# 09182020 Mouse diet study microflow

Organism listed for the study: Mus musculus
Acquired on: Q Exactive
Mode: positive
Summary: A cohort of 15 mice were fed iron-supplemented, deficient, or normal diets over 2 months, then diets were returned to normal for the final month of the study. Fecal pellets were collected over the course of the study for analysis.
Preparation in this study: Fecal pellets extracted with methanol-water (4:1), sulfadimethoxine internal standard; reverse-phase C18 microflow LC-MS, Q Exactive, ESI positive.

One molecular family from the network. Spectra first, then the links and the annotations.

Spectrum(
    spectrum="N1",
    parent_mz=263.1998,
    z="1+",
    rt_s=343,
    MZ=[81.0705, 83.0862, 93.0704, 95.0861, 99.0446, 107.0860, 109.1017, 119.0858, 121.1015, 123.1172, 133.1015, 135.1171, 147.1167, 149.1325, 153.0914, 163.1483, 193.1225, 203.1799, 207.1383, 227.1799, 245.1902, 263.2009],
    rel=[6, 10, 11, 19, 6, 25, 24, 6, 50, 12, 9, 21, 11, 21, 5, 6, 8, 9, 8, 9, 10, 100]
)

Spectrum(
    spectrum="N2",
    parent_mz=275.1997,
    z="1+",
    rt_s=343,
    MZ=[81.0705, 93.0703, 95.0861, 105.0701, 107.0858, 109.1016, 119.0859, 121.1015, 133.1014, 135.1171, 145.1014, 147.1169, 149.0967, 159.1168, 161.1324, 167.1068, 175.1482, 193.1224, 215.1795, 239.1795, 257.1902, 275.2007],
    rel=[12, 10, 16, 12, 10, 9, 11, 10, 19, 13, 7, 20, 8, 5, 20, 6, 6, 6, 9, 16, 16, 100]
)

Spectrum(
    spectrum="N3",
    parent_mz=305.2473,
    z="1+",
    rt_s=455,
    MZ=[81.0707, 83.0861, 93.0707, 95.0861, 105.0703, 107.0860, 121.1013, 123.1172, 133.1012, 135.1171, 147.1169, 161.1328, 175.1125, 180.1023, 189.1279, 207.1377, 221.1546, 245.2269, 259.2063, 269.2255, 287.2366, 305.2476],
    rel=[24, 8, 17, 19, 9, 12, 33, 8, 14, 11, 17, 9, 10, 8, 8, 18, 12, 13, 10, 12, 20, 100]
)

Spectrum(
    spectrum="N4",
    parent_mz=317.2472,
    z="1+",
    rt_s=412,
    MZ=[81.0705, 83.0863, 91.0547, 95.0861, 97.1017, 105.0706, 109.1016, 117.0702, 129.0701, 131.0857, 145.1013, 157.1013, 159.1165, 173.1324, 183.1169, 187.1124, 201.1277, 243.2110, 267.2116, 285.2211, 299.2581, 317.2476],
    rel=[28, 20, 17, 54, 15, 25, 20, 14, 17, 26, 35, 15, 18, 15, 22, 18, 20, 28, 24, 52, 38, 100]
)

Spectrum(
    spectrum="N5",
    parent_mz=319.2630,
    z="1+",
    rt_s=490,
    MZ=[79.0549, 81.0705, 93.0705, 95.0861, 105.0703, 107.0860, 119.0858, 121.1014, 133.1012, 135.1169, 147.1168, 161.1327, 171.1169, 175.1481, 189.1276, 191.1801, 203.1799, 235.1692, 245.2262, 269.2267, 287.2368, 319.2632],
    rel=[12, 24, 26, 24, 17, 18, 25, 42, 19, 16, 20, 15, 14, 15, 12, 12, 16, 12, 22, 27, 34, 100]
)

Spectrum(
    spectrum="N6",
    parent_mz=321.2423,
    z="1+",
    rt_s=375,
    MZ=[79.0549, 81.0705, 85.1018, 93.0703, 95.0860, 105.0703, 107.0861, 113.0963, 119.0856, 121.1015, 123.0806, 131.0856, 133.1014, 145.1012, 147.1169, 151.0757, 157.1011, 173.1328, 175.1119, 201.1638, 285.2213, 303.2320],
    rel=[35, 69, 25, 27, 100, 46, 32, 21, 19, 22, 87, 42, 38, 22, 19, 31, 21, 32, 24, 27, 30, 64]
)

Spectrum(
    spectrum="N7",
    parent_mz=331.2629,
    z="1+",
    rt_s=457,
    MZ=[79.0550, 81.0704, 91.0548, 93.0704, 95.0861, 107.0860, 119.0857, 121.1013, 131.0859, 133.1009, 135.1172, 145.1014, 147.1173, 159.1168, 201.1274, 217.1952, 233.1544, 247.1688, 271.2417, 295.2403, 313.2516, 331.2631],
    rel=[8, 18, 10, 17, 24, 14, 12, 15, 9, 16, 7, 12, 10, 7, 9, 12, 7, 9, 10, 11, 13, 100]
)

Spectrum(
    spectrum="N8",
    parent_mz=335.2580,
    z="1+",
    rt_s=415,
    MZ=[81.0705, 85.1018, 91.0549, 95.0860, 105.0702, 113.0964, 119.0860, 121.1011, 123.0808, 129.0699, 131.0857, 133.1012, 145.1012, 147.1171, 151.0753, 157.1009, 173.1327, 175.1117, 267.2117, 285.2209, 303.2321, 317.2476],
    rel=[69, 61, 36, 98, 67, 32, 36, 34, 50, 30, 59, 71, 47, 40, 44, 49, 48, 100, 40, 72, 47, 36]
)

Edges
N5 = N3 +CH2 (14.0157)
N5 = N4 +H2 (2.0158)
N7 = N3 +C2H2 (26.0157)
N8 = N4 +H2O (18.0108)
N7 = N2 +C4H8 (56.0632)
N8 = N6 +CH2 (14.0157)
N2 = N1 +C (12.0000)

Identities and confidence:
N5: [M+H]+ of C21H34O2. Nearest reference: FA 20:4 methyl ester; the fit is partial. Belongs to fatty acid ester.
N3: The ion is C20H33O2+.
N4: The ion is C21H33O2+. Co-elutes with N8, which gives this ion as a fragment: possibly formed in the source.
N7: The ion is C22H35O2+. Class: Fatty Acyls.
N8: The ion is C21H35O3+.
N2: The ion is C18H27O2+. Class: Fatty Acyls.
N6: The ion is C20H33O3+.
N1: The ion is C17H27O2+.
